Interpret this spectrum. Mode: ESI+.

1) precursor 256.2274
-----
* 256.227	39.2 [C15H30NO2+ (precursor)]
* 239.201	23.2 [C15H27O2+ loss of NH3]
* 203.180	32.3 [C15H23+ loss of 2 H2O + NH3]
* 191.972	94.1
* 150.969	21.1
* 132.958	43.2
* 123.117	29.5 [C9H15+]
* 121.101	33.9 [C9H13+]
* 109.101	64.5 [C8H13+]
* 97.101	51.2 [C7H13+]
* 95.086	100.0 [C7H11+]
* 83.086	52.1 [C6H11+]
* 81.070	62.2 [C6H9+]
* 69.070	34.3 [C5H9+]
-----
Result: Composition C15H30NO2+; not identified further. Confidence 0.99. RT 10.8 min.

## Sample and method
Source: Bacteroides thetaiotaomicron
Mass spectrometer: Q Exactive
Sample: treatment: Buns extract; medium: PSB; strain: VPI-5482; method: C18 reverse phase, positive mode, Q Exactive; extract: C18 SPE, methanol-water (1:1); time: 72 h
Study: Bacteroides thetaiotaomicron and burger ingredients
